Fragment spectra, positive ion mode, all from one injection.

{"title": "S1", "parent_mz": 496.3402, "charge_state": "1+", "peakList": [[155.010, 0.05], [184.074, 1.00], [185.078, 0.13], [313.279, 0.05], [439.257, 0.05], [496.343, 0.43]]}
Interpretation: Composition C24H51NO7P+; not identified further. Retention time: 6.0 min.
Assigned peaks: m/z 155.010 C3H8O5P+; m/z 184.074 C5H15NO4P+; m/z 496.343 C24H51NO7P+ (precursor)

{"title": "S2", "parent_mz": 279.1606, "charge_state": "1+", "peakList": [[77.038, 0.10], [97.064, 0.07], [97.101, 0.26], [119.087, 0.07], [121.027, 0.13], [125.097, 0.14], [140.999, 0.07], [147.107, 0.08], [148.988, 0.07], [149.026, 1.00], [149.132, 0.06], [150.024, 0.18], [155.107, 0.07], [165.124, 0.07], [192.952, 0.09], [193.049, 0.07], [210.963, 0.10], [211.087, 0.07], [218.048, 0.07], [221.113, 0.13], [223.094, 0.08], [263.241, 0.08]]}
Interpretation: Likely formula C16H22O4 ([M+H]+, ion C16H23O4+). Retention time: 6.1 min.
Assigned peaks: m/z 77.038 C6H5+; m/z 97.064 C6H9O+ (C10H14O3 lost); m/z 97.101 C7H13+ (C9H10O4 lost); m/z 119.087 C9H11+ (C7H12O4 lost); m/z 121.027 C7H5O2+ (C9H18O2 lost); m/z 125.097 C8H13O+ (C8H10O3 lost); m/z 149.026 C8H5O3+ (C8H18O lost); m/z 149.132 C11H17+ (C5H6O4 lost); m/z 155.107 C9H15O2+ (C7H8O2 lost); m/z 193.049 C10H9O4+ (C6H14 lost)
Ranked candidates for C16H22O4 [M+H]+: Diisobutyl phthalate, CC(C)COC(=O)c1ccccc1C(=O)OCC(C)C (0.07); Dibutyl phthalate, CCCCOC(=O)c1ccccc1C(=O)OCCCC (0.06); Dibutyl terephthalate, CCCCOC(=O)c1ccc(C(=O)OCCCC)cc1 (0.04); something else (0.83)

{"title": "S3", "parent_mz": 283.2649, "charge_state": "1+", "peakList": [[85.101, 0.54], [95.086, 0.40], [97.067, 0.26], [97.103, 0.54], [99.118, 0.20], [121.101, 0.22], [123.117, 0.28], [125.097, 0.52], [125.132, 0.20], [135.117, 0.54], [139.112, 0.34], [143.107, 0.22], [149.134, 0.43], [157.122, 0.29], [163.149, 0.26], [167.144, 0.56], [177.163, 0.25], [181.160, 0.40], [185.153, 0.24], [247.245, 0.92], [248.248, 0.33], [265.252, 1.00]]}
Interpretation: Composition C18H35O2+; not identified further. Retention time: 6.3 min.
Assigned peaks: m/z 85.101 C6H13+ (C12H22O2 lost); m/z 95.086 C7H11+ (C11H24O2 lost); m/z 97.067 C6H9O+ (C12H26O lost); m/z 97.103 C7H13+ (C11H22O2 lost); m/z 99.118 C7H15+ (C11H20O2 lost); m/z 121.101 C9H13+ (C9H22O2 lost); m/z 123.117 C9H15+ (C9H20O2 lost); m/z 125.097 C8H13O+ (C10H22O lost); m/z 125.132 C9H17+ (C9H18O2 lost); m/z 135.117 C10H15+ (C8H20O2 lost); m/z 139.112 C9H15O+ (C9H20O lost); m/z 143.107 C8H15O2+ (C10H20 lost); m/z 149.134 C11H17+ (C7H18O2 lost); m/z 157.122 C9H17O2+ (C9H18 lost); m/z 167.144 C11H19O+ (C7H16O lost); m/z 181.160 C12H21O+ (C6H14O lost); m/z 185.153 C11H21O2+ (C7H14 lost); m/z 247.245 C18H31+ (2 H2O lost); m/z 265.252 C18H33O+ (H2O lost)

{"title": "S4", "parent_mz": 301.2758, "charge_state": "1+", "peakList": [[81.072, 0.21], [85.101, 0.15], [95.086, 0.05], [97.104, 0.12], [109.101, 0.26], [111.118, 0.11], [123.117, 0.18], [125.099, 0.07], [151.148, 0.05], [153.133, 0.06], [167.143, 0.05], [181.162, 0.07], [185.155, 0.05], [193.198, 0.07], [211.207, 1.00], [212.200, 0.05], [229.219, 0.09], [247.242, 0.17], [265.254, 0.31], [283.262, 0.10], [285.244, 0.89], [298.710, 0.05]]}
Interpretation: Likely formula C18H36O3 ([M+H]+, ion C18H37O3+). Retention time: 6.4 min.
Assigned peaks: m/z 81.072 C6H9+; m/z 85.101 C6H13+; m/z 95.086 C7H11+; m/z 109.101 C8H13+ (C10H24O3 lost); m/z 111.118 C8H15+ (C10H22O3 lost); m/z 123.117 C9H15+ (C9H22O3 lost); m/z 151.148 C11H19+ (C7H18O3 lost); m/z 185.155 C11H21O2+ (C7H16O lost); m/z 211.207 C14H27O+ (C4H10O2 lost); m/z 229.219 C14H29O2+ (C4H8O lost); m/z 247.242 C18H31+ (3 H2O lost); m/z 265.254 C18H33O+ (2 H2O lost); m/z 283.262 C18H35O2+ (H2O lost); m/z 285.244 C17H33O3+ (CH4 lost)
Ranked candidates for C18H36O3 [M+H]+: 2-hydroxybutyl tetradecanoate, CCCCCCCCCCCCCC(=O)OCC(O)CC (0.10); CCCCCCCCCCCCCC(=O)OC(C)C(C)O (in silico) (0.03); something else (0.87)

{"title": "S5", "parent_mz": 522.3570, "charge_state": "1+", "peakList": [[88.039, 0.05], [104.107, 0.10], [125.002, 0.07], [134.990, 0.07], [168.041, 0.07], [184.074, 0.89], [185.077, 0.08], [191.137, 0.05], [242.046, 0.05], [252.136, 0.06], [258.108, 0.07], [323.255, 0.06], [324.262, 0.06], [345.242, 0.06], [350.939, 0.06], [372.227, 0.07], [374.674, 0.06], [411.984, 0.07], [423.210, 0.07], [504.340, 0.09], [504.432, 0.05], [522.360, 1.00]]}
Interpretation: Composition C26H53NO7P+; not identified further. Retention time: 6.4 min.
Assigned peaks: m/z 88.039 C3H6NO2+; m/z 104.107 C5H14NO+; m/z 125.002 C2H6O4P+; m/z 168.041 C4H11NO4P+; m/z 184.074 C5H15NO4P+; m/z 252.136 C10H23NO4P+; m/z 522.360 C26H53NO7P+ (precursor)

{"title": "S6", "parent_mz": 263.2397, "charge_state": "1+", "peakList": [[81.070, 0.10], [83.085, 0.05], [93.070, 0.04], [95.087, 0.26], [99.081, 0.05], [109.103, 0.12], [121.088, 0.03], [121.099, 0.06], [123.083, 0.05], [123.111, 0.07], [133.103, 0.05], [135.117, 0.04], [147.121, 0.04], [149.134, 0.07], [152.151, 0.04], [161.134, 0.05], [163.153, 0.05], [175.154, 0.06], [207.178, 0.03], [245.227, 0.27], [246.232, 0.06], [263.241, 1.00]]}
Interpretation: Composition C18H31O+; not identified further. Retention time: 6.7 min.
Assigned peaks: m/z 81.070 C6H9+ (C12H22O lost); m/z 83.085 C6H11+ (C12H20O lost); m/z 93.070 C7H9+ (C11H22O lost); m/z 95.087 C7H11+ (C11H20O lost); m/z 99.081 C6H11O+ (C12H20 lost); m/z 109.103 C8H13+ (C10H18O lost); m/z 123.083 C8H11O+ (C10H20 lost); m/z 133.103 C10H13+ (C8H18O lost); m/z 135.117 C10H15+ (C8H16O lost); m/z 149.134 C11H17+ (C7H14O lost); m/z 161.134 C12H17+ (C6H14O lost); m/z 245.227 C18H29+ (H2O lost); m/z 263.241 C18H31O+ (precursor)

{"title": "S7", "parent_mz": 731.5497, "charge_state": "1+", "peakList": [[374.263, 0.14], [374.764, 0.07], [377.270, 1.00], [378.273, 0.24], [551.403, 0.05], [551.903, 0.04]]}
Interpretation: Composition C42H76NaO8+; not identified further. Retention time: 6.7 min.
Assigned peaks: m/z 551.403 C32H55O7+ (C10H21NaO lost)

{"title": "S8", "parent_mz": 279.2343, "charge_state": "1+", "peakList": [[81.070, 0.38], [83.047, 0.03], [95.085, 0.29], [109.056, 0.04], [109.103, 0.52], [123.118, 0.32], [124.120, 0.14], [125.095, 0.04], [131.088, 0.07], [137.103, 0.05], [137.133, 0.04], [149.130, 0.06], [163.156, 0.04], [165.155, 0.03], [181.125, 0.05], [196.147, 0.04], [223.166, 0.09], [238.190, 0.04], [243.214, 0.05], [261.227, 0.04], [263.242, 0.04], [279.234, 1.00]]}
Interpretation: Composition C18H31O2+; not identified further. Retention time: 6.8 min.
Assigned peaks: m/z 81.070 C6H9+ (C12H22O2 lost); m/z 95.085 C7H11+ (C11H20O2 lost); m/z 109.103 C8H13+ (C10H18O2 lost); m/z 123.118 C9H15+ (C9H16O2 lost); m/z 125.095 C8H13O+ (C10H18O lost); m/z 137.133 C10H17+ (C8H14O2 lost); m/z 181.125 C11H17O2+ (C7H14 lost); m/z 243.214 C18H27+ (2 H2O lost); m/z 279.234 C18H31O2+ (precursor)

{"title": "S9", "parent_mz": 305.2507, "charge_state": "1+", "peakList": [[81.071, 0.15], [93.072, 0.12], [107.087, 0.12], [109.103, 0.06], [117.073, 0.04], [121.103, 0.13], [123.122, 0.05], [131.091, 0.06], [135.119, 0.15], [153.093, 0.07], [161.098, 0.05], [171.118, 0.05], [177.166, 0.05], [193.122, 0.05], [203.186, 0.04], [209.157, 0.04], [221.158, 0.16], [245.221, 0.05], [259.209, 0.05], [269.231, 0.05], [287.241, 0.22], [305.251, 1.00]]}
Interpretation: Composition C20H33O2+; not identified further. Retention time: 7.1 min.
Assigned peaks: m/z 81.071 C6H9+; m/z 93.072 C7H9+; m/z 107.087 C8H11+ (C12H22O2 lost); m/z 109.103 C8H13+ (C12H20O2 lost); m/z 121.103 C9H13+ (C11H20O2 lost); m/z 135.119 C10H15+ (C10H18O2 lost); m/z 153.093 C9H13O2+ (C11H20 lost); m/z 161.098 C11H13O+ (C9H20O lost); m/z 177.166 C13H21+ (C7H12O2 lost); m/z 193.122 C12H17O2+ (C8H16 lost); m/z 209.157 C13H21O2+ (C7H12 lost); m/z 259.209 C18H27O+ (C2H6O lost); m/z 287.241 C20H31O+ (H2O lost); m/z 305.251 C20H33O2+ (precursor)

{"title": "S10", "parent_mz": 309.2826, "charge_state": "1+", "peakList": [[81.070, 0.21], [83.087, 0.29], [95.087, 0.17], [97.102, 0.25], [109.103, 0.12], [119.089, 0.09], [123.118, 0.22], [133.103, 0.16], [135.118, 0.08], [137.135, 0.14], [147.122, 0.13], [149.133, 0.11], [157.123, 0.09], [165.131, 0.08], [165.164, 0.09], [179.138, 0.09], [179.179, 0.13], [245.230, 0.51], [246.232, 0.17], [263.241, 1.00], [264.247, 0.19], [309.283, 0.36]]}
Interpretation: Likely formula C20H36O2 ([M+H]+, ion C20H37O2+). Retention time: 7.1 min.
Assigned peaks: m/z 81.070 C6H9+; m/z 83.087 C6H11+; m/z 95.087 C7H11+; m/z 97.102 C7H13+; m/z 109.103 C8H13+; m/z 123.118 C9H15+ (C11H22O2 lost); m/z 133.103 C10H13+ (C10H24O2 lost); m/z 135.118 C10H15+ (C10H22O2 lost); m/z 149.133 C11H17+ (C9H20O2 lost); m/z 157.123 C9H17O2+ (C11H20 lost); m/z 165.164 C12H21+ (C8H16O2 lost); m/z 179.179 C13H23+ (C7H14O2 lost); m/z 245.230 C18H29+ (C2H8O2 lost); m/z 263.241 C18H31O+ (C2H6O lost); m/z 309.283 C20H37O2+ (precursor)

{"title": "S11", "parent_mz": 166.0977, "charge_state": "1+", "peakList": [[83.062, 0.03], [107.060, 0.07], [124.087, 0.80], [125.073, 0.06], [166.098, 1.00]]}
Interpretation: Likely formula C8H11N3O ([M+H]+, ion C8H12N3O+). Retention time: 9.1 min.
Assigned peaks: m/z 83.062 C4H7N2+ (C4H5NO lost); m/z 107.060 C6H7N2+ (C2H5NO lost); m/z 124.087 C6H10N3+ (C2H2O lost); m/z 125.073 C6H9N2O+ (C2H3N lost); m/z 166.098 C8H12N3O+ (precursor)

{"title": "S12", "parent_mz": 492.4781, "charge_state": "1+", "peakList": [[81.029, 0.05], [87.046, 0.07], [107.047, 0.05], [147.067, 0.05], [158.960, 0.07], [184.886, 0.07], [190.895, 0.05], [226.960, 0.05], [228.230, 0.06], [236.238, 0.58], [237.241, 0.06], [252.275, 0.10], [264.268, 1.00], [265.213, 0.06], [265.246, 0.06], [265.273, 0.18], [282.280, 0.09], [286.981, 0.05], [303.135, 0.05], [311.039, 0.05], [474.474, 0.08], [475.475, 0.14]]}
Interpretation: Composition C32H62NO2+; not identified further. Retention time: 9.2 min.
Assigned peaks: m/z 236.238 C16H30N+; m/z 264.268 C18H34N+; m/z 282.280 C18H36NO+; m/z 474.474 C32H60NO+ (H2O lost)

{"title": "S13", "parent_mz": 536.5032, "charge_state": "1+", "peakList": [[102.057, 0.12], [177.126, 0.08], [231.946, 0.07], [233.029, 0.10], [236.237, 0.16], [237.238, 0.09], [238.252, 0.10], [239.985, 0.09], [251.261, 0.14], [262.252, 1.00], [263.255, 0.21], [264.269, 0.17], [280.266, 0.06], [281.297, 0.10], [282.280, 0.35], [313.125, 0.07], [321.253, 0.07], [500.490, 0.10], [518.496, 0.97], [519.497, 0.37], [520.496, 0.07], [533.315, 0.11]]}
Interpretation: Likely formula C34H65NO3 ([M+H]+, ion C34H66NO3+). Class: Sphingolipids. Retention time: 9.3 min.
Assigned peaks: m/z 102.057 C4H8NO2+; m/z 236.237 C16H30N+; m/z 238.252 C16H32N+; m/z 262.252 C18H32N+; m/z 264.269 C18H34N+; m/z 280.266 C18H34NO+; m/z 282.280 C18H36NO+; m/z 500.490 C34H62NO+ (2 H2O lost); m/z 518.496 C34H64NO2+ (H2O lost)

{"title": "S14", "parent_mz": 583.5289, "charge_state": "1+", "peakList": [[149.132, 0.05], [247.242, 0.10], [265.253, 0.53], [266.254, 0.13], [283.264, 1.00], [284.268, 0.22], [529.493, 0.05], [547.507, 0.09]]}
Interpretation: Likely formula C36H70O5 ([M+H]+, ion C36H71O5+). Retention time: 9.4 min.
Assigned peaks: m/z 149.132 C11H17+; m/z 247.242 C18H31+; m/z 265.253 C18H33O+; m/z 283.264 C18H35O2+; m/z 547.507 C36H67O3+ (2 H2O lost)
Ranked candidates for C36H70O5 [M+H]+: 12-(12-hydroxyoctadecanoyloxy)octadecanoic acid, CCCCCCC(O)CCCCCCCCCCC(=O)OC(CCCCCC)CCCCCCCCCCC(=O)O (0.13); 12-(7-hydroxyoctadecanoyloxy)octadecanoic acid, CCCCCCCCCCCC(O)CCCCCC(=O)OC(CCCCCC)CCCCCCCCCCC(=O)O (0.06); something else (0.81)

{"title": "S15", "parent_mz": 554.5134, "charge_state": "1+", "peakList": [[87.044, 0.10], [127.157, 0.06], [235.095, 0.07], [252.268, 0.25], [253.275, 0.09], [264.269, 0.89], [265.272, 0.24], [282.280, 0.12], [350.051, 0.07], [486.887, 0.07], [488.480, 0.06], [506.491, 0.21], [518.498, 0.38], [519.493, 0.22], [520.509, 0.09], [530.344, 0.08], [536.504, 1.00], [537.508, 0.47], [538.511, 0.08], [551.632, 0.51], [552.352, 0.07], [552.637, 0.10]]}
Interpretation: Likely formula C34H67NO4 ([M+H]+, ion C34H68NO4+). Retention time: 9.4 min.
Assigned peaks: m/z 87.044 C4H7O2+; m/z 252.268 C17H34N+; m/z 264.269 C18H34N+; m/z 282.280 C18H36NO+; m/z 488.480 C33H62NO+ (CH6O3 lost); m/z 506.491 C33H64NO2+ (CH4O2 lost); m/z 518.498 C34H64NO2+ (2 H2O lost); m/z 536.504 C34H66NO3+ (H2O lost)

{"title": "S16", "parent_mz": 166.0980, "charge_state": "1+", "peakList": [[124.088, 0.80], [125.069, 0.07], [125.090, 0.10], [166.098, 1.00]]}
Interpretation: Likely formula C8H11N3O ([M+H]+, ion C8H12N3O+). Retention time: 10.1 min.
Assigned peaks: m/z 124.088 C6H10N3+ (C2H2O lost); m/z 166.098 C8H12N3O+ (precursor)
Ranked candidates for C8H11N3O [M+H]+: N-(4,6-dimethylpyrimidin-2-yl)acetamide, CC(=O)Nc1nc(C)cc(C)n1 (0.05); N-(2,5-dimethylpyrimidin-4-yl)acetamide, CC(=O)Nc1nc(C)ncc1C (in silico) (0.05); something else (0.90)

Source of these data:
Sample origin: Homo sapiens
Acquired on: impact
Preparation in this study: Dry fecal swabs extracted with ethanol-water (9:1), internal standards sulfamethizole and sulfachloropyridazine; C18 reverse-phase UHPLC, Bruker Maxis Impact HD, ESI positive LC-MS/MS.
Extract: ethanol-water (9:1)
Time: day 2
Material: feces
Clinical group: healthy
Method: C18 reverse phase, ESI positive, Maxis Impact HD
Dataset: Malawi Legume Study
Tags: Stool, metabolomics
Repository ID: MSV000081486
